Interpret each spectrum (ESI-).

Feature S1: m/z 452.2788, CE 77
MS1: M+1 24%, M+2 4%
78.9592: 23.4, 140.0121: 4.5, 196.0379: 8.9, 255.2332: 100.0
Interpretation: LPE 16:0, C21H44NO7P, [M-H]-; lysophosphatidylethanolamine by its class-specific fragments. Observed at 106 s.

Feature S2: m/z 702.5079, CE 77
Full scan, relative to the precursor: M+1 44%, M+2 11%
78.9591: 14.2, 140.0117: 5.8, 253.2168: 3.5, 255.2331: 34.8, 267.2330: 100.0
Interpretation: PE 16:0_17:1, C38H74NO8P, [M-H]-; phosphatidylethanolamine by its class-specific fragments. Observed at 111 s.

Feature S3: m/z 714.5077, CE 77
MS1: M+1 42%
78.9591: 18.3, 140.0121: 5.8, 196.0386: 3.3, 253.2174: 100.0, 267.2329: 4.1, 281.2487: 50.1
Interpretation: Head-group and chain ions give phosphatidylethanolamine: PE 16:1_18:1, C39H74NO8P, [M-H]-. Observed at 108 s.

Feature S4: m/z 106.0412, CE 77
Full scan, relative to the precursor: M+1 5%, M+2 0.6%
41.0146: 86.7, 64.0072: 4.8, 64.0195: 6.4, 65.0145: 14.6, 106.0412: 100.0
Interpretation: Likely formula C5H5N3 ([M-H]-, ion C5H4N3-). (p = 0.90). Observed at 110 s.
Candidates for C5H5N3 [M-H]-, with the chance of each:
0.11 5-ethynyl-1H-imidazol-2-amine, C#Cc1cnc(N)[nH]1
0.04 CC(CC#N)=NC#N (in silico)
0.85 something else

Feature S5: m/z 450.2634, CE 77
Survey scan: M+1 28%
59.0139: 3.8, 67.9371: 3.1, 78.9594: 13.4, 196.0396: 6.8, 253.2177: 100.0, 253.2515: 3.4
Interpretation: Level 3: LPE 16:1 | C21H42NO7P | [M-H]-. Double-bond position and branching are not determined. Observed at 106 s.

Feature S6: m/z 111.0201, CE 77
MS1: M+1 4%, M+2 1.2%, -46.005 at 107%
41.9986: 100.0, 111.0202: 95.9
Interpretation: The ion is C4H3N2O2-. (p = 1.00). Observed at 108 s.

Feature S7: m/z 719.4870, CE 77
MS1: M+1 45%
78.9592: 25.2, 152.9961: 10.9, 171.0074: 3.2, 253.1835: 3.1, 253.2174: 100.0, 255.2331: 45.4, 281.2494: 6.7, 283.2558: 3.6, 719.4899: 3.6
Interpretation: [M-H]- of PG 16:0_16:1, C38H73O10P (rule-based lipid annotation). Observed at 112 s.

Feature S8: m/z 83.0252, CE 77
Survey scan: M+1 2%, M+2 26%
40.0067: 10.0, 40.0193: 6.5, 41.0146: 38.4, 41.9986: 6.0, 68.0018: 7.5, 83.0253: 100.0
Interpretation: The ion is C3H3N2O-. (p = 1.00). Observed at 111 s.

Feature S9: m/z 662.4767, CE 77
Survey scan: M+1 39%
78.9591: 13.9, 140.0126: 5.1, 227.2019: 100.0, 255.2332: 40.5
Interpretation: Head-group and chain ions give phosphatidylethanolamine: PE 14:0_16:0, C35H70NO8P, [M-H]-. Branching and the place of the chain on the backbone are not determined. Observed at 109 s.

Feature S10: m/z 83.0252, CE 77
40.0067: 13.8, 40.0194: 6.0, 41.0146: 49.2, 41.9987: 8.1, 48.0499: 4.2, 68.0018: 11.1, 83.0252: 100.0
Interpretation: The ion is C3H3N2O-. (p = 1.00). Observed at 104 s.

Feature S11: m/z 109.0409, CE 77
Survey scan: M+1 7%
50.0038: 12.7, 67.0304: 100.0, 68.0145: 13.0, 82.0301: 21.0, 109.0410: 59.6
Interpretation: Likely formula C5H6N2O ([M-H]-, ion C5H5N2O-). (p = 0.98). Observed at 113 s.
Candidates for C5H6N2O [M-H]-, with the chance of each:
0.36 N-[(Z)-2-cyanoethenyl]acetamide, CC(=O)NC=CC#N
0.12 N-(1-cyanoethenyl)acetamide, C=C(C#N)NC(C)=O
0.04 1-Acetylimidazole, CC(=O)n1ccnc1
0.48 something else

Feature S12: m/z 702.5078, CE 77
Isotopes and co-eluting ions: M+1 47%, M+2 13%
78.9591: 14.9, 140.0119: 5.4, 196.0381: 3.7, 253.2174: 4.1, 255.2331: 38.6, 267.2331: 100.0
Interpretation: Level 3: PE 16:0_17:1 | C38H74NO8P | [M-H]-. Double-bond positions are not determined. Observed at 108 s.

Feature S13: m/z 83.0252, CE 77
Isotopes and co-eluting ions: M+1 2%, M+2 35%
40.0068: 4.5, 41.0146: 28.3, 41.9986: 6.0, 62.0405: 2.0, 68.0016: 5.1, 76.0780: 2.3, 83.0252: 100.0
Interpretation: Likely formula C3H4N2O ([M-H]-, ion C3H3N2O-). (p = 0.97). Observed at 108 s.
Candidates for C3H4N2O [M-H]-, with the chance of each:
0.43 N-cyanoacetamide, CC(=O)NC#N
0.57 something else

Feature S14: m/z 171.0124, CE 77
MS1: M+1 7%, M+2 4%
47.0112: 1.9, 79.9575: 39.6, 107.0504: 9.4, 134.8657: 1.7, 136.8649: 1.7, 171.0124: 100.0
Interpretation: The ion is C7H7O3S-. Likely class: Benzene and substituted derivatives. (p = 1.00). Observed at 109 s.

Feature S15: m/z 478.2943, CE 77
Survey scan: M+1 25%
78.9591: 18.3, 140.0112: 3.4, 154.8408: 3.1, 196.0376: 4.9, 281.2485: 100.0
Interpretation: [M-H]- of LPE 18:1, C23H46NO7P (rule-based lipid annotation). Observed at 107 s.

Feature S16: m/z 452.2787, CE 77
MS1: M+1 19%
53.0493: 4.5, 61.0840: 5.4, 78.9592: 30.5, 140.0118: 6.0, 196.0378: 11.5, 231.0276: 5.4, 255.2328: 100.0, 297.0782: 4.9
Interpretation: Lipid: LPE 16:0 (C21H44NO7P, [M-H]-). Observed at 110 s.

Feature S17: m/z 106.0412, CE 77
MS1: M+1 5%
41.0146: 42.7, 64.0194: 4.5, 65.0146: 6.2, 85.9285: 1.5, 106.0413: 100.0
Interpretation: The ion is C5H4N3-. (p = 1.00). Observed at 113 s.

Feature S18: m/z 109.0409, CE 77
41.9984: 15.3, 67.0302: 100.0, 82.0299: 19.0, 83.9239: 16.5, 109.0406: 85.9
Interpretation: Likely formula C5H6N2O ([M-H]-, ion C5H5N2O-). (p = 0.99). Observed at 104 s.
Candidates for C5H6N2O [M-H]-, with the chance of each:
0.09 N-(1-cyanoethenyl)acetamide, C=C(C#N)NC(C)=O
0.09 1-(1H-pyrazol-4-yl)ethanone, CC(=O)c1cn[nH]c1
0.82 something else

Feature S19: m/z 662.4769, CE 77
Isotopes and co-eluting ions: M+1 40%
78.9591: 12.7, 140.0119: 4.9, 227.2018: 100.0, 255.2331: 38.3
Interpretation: PE 14:0_16:0, C35H70NO8P, [M-H]-; phosphatidylethanolamine by its class-specific fragments. Branching and the place of the chain on the backbone are not determined. Observed at 106 s.

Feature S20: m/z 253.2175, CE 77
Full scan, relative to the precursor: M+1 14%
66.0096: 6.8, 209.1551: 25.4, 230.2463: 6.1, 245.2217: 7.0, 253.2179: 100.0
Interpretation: The ion is C16H29O2-. Possibly formed in the source. (p = 1.00). Observed at 105 s.

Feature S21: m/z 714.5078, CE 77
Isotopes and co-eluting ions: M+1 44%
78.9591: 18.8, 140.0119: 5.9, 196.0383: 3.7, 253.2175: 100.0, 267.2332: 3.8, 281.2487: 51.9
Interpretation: Level 3: PE 16:1_18:1 | C39H74NO8P | [M-H]-. Observed at 111 s.

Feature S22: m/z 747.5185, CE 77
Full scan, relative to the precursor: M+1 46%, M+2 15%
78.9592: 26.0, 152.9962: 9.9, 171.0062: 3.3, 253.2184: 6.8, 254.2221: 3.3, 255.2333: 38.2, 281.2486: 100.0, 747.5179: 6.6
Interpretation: Head-group and chain ions give phosphatidylglycerol (or its isomer BMP): PG 16:0_18:1, C40H77O10P, [M-H]-. Observed at 107 s.

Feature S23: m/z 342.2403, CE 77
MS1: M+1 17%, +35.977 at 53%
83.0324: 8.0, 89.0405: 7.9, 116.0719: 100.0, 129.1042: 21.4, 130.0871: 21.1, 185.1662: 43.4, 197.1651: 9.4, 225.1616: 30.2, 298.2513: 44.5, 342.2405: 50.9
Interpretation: Likely formula C17H33N3O4 ([M-H]-, ion C17H32N3O4-). (p = 0.99). Observed at 114 s.

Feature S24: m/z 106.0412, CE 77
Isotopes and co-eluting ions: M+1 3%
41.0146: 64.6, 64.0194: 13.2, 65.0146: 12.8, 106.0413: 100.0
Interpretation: The ion is C5H4N3-. (p = 1.00). Observed at 107 s.

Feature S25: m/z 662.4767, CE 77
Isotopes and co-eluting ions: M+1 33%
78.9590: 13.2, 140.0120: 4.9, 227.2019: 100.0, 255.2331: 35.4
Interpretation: PE 14:0_16:0, C35H70NO8P, [M-H]-; phosphatidylethanolamine by its class-specific fragments. The spectrum gives chain length, not branching or attachment site. Observed at 113 s.

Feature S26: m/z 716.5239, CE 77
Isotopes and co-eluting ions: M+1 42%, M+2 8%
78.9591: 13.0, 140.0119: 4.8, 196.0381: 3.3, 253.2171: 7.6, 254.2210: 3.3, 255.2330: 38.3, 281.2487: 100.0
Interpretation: PE 16:0_18:1, C39H76NO8P, [M-H]-; phosphatidylethanolamine by its class-specific fragments. Double-bond positions are not determined. Observed at 111 s.

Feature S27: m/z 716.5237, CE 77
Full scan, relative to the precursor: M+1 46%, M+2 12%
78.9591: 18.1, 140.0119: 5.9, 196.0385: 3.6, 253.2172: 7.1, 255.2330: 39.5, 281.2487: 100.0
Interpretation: PE 16:0_18:1, C39H76NO8P, [M-H]-; phosphatidylethanolamine by its class-specific fragments. Observed at 108 s.

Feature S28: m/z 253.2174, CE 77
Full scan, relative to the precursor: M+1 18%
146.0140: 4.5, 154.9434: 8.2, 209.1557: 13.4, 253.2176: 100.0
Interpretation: The ion is C16H29O2-. Possibly formed in the source. (p = 1.00). Observed at 108 s.

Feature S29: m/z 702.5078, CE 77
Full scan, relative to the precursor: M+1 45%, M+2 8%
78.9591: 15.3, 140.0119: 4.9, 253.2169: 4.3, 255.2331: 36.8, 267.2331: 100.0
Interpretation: [M-H]- of PE 16:0_17:1, C38H74NO8P (rule-based lipid annotation). Observed at 104 s.

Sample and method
MS platform: Thermo Orbitrap Exploris 240
Preparation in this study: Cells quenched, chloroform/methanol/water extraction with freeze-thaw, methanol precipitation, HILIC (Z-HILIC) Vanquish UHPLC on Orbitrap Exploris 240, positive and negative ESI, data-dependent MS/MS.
Run type: pooled QC
Sample: material: Bacterial cells
Data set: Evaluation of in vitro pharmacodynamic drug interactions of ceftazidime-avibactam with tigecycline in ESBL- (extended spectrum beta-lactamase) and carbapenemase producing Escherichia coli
